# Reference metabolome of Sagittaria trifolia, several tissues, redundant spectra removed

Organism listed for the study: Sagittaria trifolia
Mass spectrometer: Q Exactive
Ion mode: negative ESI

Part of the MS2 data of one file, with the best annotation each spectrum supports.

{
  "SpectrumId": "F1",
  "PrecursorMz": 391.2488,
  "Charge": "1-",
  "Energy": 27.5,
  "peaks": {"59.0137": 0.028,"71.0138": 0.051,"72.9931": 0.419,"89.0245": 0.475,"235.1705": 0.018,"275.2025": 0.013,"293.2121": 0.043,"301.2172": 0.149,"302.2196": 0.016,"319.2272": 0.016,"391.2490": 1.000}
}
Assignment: Composition C23H35O5-; not identified further. Estimated probability 0.95.
Peak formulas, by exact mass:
- m/z 59.0137 C2H3O2-
- m/z 71.0138 C3H3O2-
- m/z 72.9931 C2HO3-
- m/z 89.0245 C3H5O3-
- m/z 293.2121 C18H29O3- (loss of C5H6O2)
- m/z 301.2172 C20H29O2- (loss of C3H6O3)
- m/z 391.2490 C23H35O5- (precursor)

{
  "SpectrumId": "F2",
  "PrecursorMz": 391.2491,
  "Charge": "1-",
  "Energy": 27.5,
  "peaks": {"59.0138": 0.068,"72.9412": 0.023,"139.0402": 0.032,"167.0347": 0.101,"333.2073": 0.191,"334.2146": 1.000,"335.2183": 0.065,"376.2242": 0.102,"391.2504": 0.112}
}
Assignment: C23H35O5-; most likely C23H36O5 as [M-H]-. No structure assigned. Estimated probability 0.98.
Peak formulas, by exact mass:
- m/z 59.0138 C2H3O2-
- m/z 167.0347 C8H7O4-
- m/z 333.2073 C20H29O4- (loss of C3H6O)
- m/z 334.2146 C20H30O4-•
- m/z 391.2504 C23H35O5- (precursor)

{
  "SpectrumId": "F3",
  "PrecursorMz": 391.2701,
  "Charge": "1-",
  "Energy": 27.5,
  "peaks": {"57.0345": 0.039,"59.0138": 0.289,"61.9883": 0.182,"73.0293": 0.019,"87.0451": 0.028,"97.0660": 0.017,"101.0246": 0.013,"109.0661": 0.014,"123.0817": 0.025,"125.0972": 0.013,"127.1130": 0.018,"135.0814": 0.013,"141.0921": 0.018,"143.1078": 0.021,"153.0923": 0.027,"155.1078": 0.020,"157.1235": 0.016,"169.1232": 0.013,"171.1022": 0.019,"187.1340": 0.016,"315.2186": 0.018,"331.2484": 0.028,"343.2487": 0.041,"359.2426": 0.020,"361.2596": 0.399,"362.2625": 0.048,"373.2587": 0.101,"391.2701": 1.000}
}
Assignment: Composition C20H39O7-; not identified further. Estimated probability 0.99.
Peak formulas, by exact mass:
- m/z 57.0345 C3H5O-
- m/z 59.0138 C2H3O2-
- m/z 73.0293 C3H5O2-
- m/z 87.0451 C4H7O2-
- m/z 97.0660 C6H9O-
- m/z 123.0817 C8H11O-
- m/z 127.1130 C8H15O-
- m/z 141.0921 C8H13O2-
- m/z 143.1078 C8H15O2-
- m/z 153.0923 C9H13O2-
- m/z 155.1078 C9H15O2-
- m/z 157.1235 C9H17O2-
- m/z 171.1022 C9H15O3-
- m/z 187.1340 C10H19O3-
- m/z 315.2186 C17H31O5- (loss of C3H8O2)
- m/z 343.2487 C19H35O5- (loss of CH4O2)
- m/z 361.2596 C19H37O6- (loss of CH2O)
- m/z 391.2701 C20H39O7- (precursor)

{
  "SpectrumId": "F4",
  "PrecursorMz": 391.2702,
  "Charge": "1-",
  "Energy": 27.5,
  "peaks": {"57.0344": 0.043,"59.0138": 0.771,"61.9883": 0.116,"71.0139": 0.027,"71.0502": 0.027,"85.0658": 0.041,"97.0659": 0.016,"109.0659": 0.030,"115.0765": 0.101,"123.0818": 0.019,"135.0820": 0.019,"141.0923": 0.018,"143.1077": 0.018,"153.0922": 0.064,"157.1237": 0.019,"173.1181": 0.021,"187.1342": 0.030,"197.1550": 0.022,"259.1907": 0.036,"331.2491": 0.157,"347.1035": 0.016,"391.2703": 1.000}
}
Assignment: Composition C20H39O7-; not identified further. Estimated probability 0.96.
Peak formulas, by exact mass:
- m/z 57.0344 C3H5O-
- m/z 59.0138 C2H3O2-
- m/z 85.0658 C5H9O-
- m/z 115.0765 C6H11O2-
- m/z 153.0922 C9H13O2-
- m/z 331.2491 C18H35O5- (loss of C2H4O2)
- m/z 391.2703 C20H39O7- (precursor)

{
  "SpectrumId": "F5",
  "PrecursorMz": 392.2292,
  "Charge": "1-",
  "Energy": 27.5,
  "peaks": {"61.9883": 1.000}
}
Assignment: Formula only (level 4): ion C18H34NO8-; adduct uncertain.

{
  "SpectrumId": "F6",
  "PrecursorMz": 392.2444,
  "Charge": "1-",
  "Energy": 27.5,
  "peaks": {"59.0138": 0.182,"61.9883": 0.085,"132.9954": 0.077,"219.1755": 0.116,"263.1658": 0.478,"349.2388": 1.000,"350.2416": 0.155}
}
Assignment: C22H34NO5-; most likely C22H35NO5 as [M-H]-. No structure assigned. Estimated probability 0.90.
Peak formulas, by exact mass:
- m/z 59.0138 C2H3O2-
- m/z 219.1755 C15H23O- (loss of C7H11NO4)
- m/z 263.1658 C16H23O3- (loss of C6H11NO2)
- m/z 349.2388 C21H33O4- (loss of HNCO)

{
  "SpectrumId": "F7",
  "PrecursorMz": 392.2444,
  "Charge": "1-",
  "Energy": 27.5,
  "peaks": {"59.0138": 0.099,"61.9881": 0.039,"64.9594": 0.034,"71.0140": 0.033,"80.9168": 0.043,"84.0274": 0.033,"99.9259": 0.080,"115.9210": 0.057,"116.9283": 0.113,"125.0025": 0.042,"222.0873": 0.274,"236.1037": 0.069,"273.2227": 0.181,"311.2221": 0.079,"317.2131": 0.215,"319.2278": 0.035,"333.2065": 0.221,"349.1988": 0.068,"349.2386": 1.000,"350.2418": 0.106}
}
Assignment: Composition C22H34NO5-; not identified further. Estimated probability 0.90.
Peak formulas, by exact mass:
- m/z 59.0138 C2H3O2-
- m/z 273.2227 C19H29O- (loss of C3H5NO4)
- m/z 317.2131 C20H29O3- (loss of C2H5NO2)
- m/z 349.2386 C21H33O4- (loss of HNCO)

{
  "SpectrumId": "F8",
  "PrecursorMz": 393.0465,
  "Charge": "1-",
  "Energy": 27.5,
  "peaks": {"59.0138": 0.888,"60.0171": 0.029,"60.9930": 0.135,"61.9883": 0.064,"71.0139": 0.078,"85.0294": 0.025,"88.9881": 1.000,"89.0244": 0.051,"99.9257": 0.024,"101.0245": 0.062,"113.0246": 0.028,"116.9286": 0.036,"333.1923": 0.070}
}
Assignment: Tentative composition C17H13O11-. Estimated probability 0.59.
Peak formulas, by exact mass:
- m/z 59.0138 C2H3O2-
- m/z 60.9930 CHO3-
- m/z 71.0139 C3H3O2-
- m/z 88.9881 C2HO4-
- m/z 89.0244 C3H5O3-
- m/z 101.0245 C4H5O3-

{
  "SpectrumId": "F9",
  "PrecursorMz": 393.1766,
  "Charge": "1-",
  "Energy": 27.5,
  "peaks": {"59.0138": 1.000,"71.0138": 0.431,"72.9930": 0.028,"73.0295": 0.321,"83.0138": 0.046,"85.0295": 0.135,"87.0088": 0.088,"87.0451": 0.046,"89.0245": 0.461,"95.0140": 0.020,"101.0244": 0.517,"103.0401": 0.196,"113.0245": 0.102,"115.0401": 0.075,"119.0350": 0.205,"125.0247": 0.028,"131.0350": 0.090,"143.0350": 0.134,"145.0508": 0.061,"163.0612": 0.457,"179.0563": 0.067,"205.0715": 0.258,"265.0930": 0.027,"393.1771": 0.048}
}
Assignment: Composition C17H29O10-; not identified further. Class: Fatty Acyls. Estimated probability 1.00.
Peak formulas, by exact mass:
- m/z 59.0138 C2H3O2-
- m/z 71.0138 C3H3O2-
- m/z 73.0295 C3H5O2-
- m/z 83.0138 C4H3O2-
- m/z 85.0295 C4H5O2-
- m/z 87.0088 C3H3O3-
- m/z 87.0451 C4H7O2-
- m/z 89.0245 C3H5O3-
- m/z 101.0244 C4H5O3-
- m/z 103.0401 C4H7O3-
- m/z 113.0245 C5H5O3-
- m/z 115.0401 C5H7O3-
- m/z 119.0350 C4H7O4-
- m/z 131.0350 C5H7O4-
- m/z 143.0350 C6H7O4-
- m/z 145.0508 C6H9O4-
- m/z 163.0612 C6H11O5-
- m/z 179.0563 C6H11O6-
- m/z 205.0715 C8H13O6- (loss of C9H16O4)
- m/z 393.1771 C17H29O10- (precursor)

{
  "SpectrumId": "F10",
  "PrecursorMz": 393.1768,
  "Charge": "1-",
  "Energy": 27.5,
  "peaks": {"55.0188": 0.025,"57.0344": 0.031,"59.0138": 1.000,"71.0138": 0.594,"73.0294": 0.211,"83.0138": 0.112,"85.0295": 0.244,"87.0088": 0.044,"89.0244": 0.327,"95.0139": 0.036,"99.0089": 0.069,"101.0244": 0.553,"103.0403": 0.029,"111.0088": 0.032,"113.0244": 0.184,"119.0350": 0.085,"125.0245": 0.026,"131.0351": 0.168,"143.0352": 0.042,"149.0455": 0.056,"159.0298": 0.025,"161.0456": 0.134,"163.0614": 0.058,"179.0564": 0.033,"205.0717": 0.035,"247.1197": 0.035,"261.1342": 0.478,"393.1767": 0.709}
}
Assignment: Composition C17H29O10-; not identified further. Class: Fatty Acyls. Estimated probability 1.00.
Peak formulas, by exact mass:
- m/z 59.0138 C2H3O2-
- m/z 71.0138 C3H3O2-
- m/z 73.0294 C3H5O2-
- m/z 83.0138 C4H3O2-
- m/z 85.0295 C4H5O2-
- m/z 87.0088 C3H3O3-
- m/z 89.0244 C3H5O3-
- m/z 99.0089 C4H3O3-
- m/z 101.0244 C4H5O3-
- m/z 113.0244 C5H5O3-
- m/z 119.0350 C4H7O4-
- m/z 131.0351 C5H7O4-
- m/z 143.0352 C6H7O4-
- m/z 149.0455 C5H9O5-
- m/z 161.0456 C6H9O5-
- m/z 163.0614 C6H11O5-
- m/z 261.1342 C12H21O6- (loss of C5H8O4)
- m/z 393.1767 C17H29O10- (precursor)

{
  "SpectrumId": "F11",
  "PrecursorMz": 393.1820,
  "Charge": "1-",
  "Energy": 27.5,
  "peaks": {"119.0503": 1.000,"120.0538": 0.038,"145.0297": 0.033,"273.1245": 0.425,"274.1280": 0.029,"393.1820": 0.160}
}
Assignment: Tentative composition C23H25N2O4-. Estimated probability 0.84.
Peak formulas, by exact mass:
- m/z 119.0503 C8H7O-
- m/z 273.1245 C15H17N2O3- (loss of C8H8O)
- m/z 393.1820 C23H25N2O4- (precursor)

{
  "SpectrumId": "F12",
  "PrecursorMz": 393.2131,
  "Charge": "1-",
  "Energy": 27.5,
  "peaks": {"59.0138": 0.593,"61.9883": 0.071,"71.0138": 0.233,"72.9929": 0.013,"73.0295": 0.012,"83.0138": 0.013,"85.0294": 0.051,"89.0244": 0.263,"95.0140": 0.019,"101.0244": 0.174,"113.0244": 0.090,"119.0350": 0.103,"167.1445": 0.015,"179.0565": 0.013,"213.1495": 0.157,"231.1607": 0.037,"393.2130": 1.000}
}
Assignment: Composition C18H33O9-; not identified further. Estimated probability 0.98.
Peak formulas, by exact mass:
- m/z 59.0138 C2H3O2-
- m/z 71.0138 C3H3O2-
- m/z 85.0294 C4H5O2-
- m/z 89.0244 C3H5O3-
- m/z 101.0244 C4H5O3-
- m/z 113.0244 C5H5O3-
- m/z 119.0350 C4H7O4-
- m/z 213.1495 C12H21O3- (loss of C6H12O6)
- m/z 231.1607 C12H23O4- (loss of C6H10O5)
- m/z 393.2130 C18H33O9- (precursor)
